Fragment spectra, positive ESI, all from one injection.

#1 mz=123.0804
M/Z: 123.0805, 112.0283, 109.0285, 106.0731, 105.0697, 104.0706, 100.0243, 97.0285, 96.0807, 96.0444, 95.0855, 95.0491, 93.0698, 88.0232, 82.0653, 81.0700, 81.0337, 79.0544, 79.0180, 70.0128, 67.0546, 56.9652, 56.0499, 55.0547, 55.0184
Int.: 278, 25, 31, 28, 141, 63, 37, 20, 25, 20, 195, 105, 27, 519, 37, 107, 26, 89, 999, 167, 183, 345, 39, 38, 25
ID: C8H11O+; most likely C8H10O as [M+H]+. No structure assigned. Elutes at 40 s.
Annotated peaks: 123.0805 C8H11O+ precursor; 105.0697 C8H9+ (loss of H2O); 95.0855 C7H11+ (loss of CO); 95.0491 C6H7O+ (loss of C2H4); 81.0700 C6H9+ (loss of C2H2O); 79.0544 C6H7+ (loss of C2H4O); 79.0180 C5H3O+ (loss of C3H8); 67.0546 C5H7+ (loss of C3H4O)

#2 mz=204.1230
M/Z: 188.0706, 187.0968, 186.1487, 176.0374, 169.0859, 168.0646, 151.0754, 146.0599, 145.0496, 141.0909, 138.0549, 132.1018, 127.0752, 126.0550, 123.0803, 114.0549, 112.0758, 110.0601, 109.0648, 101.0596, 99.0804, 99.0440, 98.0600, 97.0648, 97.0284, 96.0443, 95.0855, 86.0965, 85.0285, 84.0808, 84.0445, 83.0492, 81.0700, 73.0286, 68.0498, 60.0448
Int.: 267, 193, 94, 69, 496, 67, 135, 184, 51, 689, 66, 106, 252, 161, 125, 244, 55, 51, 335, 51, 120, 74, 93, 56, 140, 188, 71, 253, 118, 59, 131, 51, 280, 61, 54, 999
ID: The ion is C9H18NO4+. Elutes at 41 s.
Annotated peaks: 187.0968 C9H15O4+ (loss of NH3); 169.0859 C9H13O3+ (loss of H2O + NH3); 151.0754 C9H11O2+ (loss of 2 H2O + NH3); 145.0496 C6H9O4+ (loss of C3H9N); 141.0909 C8H13O2+ (loss of CH5NO2); 127.0752 C7H11O2+ (loss of C2H7NO2); 123.0803 C8H11O+ (loss of CH7NO3); 109.0648 C7H9O+ (loss of C2H9NO3); 101.0596 C5H9O2+ (loss of C4H9NO2); 99.0804 C6H11O+ (loss of C3H7NO3); 99.0440 C5H7O2+ (loss of C4H11NO2); 97.0648 C6H9O+ (loss of C3H9NO3); 97.0284 C5H5O2+ (loss of C4H13NO2); 95.0855 C7H11+ (loss of C2H7NO4); 85.0285 C4H5O2+ (loss of C5H13NO2); 83.0492 C5H7O+ (loss of C4H11NO3); 81.0700 C6H9+ (loss of C3H9NO4); 73.0286 C3H5O2+ (loss of C6H13NO2)

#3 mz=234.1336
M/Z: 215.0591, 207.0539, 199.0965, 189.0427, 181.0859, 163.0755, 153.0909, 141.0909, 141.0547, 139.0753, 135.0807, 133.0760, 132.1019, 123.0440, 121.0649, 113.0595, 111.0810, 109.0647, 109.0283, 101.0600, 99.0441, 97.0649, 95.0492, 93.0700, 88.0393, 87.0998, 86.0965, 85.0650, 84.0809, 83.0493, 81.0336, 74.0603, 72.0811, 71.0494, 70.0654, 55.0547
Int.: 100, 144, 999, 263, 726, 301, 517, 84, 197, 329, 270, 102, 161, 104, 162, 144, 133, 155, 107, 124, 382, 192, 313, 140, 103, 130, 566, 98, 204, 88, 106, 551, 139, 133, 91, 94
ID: The ion is C10H20NO5+. Elutes at 41 s.
Annotated peaks: 199.0965 C10H15O4+ (loss of H2O + NH3); 181.0859 C10H13O3+ (loss of 2 H2O + NH3); 163.0755 C10H11O2+ (loss of H9NO3); 153.0909 C9H13O2+ (loss of CH7NO3); 141.0909 C8H13O2+ (loss of C2H7NO3); 141.0547 C7H9O3+ (loss of C3H11NO2); 139.0753 C8H11O2+ (loss of C2H9NO3); 135.0807 C9H11O+ (loss of CH9NO4); 123.0440 C7H7O2+ (loss of C3H13NO3); 121.0649 C8H9O+ (loss of C2H11NO4); 113.0595 C6H9O2+ (loss of C4H11NO3); 111.0810 C7H11O+ (loss of C3H9NO4); 109.0647 C7H9O+ (loss of C3H11NO4); 109.0283 C6H5O2+ (loss of C4H15NO3); 101.0600 C5H9O2+ (loss of C5H11NO3); 99.0441 C5H7O2+ (loss of C5H13NO3); 97.0649 C6H9O+ (loss of C4H11NO4); 95.0492 C6H7O+ (loss of C4H13NO4); 93.0700 C7H9+ (loss of C3H11NO5); 85.0650 C5H9O+ (loss of C5H11NO4); 83.0493 C5H7O+ (loss of C5H13NO4); 81.0336 C5H5O+ (loss of C5H15NO4); 71.0494 C4H7O+ (loss of C6H13NO4); 55.0547 C4H7+ (loss of C6H13NO5)

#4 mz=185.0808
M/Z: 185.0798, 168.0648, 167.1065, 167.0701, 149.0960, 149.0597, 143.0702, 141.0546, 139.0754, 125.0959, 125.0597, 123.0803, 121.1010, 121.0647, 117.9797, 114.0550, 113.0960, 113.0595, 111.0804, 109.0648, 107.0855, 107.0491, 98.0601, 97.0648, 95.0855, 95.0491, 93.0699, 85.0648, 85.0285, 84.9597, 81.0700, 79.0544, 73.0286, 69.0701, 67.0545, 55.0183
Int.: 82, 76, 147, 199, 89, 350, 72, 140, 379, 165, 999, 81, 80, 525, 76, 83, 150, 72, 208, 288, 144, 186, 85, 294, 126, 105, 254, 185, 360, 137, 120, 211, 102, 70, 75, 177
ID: The ion is C9H13O4+. Possibly formed in the source. Elutes at 42 s.
Annotated peaks: 185.0798 C9H13O4+ precursor; 167.0701 C9H11O3+ (loss of H2O); 149.0597 C9H9O2+ (loss of 2 H2O); 143.0702 C7H11O3+ (loss of C2H2O); 141.0546 C7H9O3+ (loss of C2H4O); 139.0754 C8H11O2+ (loss of CH2O2); 125.0597 C7H9O2+ (loss of C2H4O2); 123.0803 C8H11O+ (loss of CH2O3); 121.0647 C8H9O+ (loss of CH2O2 + H2O); 113.0960 C7H13O+ (loss of C2O3); 113.0595 C6H9O2+ (loss of C3H4O2); 111.0804 C7H11O+ (loss of C2H2O3); 109.0648 C7H9O+ (loss of C2H4O3); 107.0855 C8H11+ (loss of CH2O4); 107.0491 C7H7O+ (loss of C2H6O3); 97.0648 C6H9O+ (loss of C3H4O3); 95.0855 C7H11+ (loss of C2H2O4); 95.0491 C6H7O+ (loss of C3H6O3); 93.0699 C7H9+ (loss of C2H4O4); 85.0648 C5H9O+ (loss of C4H4O3); 85.0285 C4H5O2+ (loss of C5H8O2); 81.0700 C6H9+ (loss of C3H4O4); 79.0544 C6H7+ (loss of C3H6O4); 73.0286 C3H5O2+ (loss of C6H8O2); 69.0701 C5H9+ (loss of C4H4O4); 67.0545 C5H7+ (loss of C4H6O4); 55.0183 C3H3O+ (loss of C6H10O3)

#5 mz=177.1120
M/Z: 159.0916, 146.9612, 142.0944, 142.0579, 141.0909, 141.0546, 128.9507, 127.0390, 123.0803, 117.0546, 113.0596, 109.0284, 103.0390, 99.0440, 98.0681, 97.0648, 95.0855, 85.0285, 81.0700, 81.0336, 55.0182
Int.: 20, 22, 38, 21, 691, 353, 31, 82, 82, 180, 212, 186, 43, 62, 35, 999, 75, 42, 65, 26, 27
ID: C8H17O4+; most likely C8H16O4 as [M+H]+. No structure assigned. Elutes at 43 s.
Annotated peaks: 141.0909 C8H13O2+ (loss of 2 H2O); 123.0803 C8H11O+ (loss of 3 H2O); 117.0546 C5H9O3+ (loss of C3H8O); 113.0596 C6H9O2+ (loss of C2H8O2); 103.0390 C4H7O3+ (loss of C4H10O); 99.0440 C5H7O2+ (loss of C3H10O2); 97.0648 C6H9O+ (loss of C2H8O3); 95.0855 C7H11+ (loss of CH6O4); 85.0285 C4H5O2+ (loss of C4H12O2); 81.0700 C6H9+ (loss of C2H8O4)

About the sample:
Source given for the study: environmental samples
MS platform: Q Exactive
Preparation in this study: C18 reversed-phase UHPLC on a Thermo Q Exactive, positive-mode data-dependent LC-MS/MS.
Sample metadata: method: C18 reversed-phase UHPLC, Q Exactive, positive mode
Project: EMP 500 Metabolomics
Keywords: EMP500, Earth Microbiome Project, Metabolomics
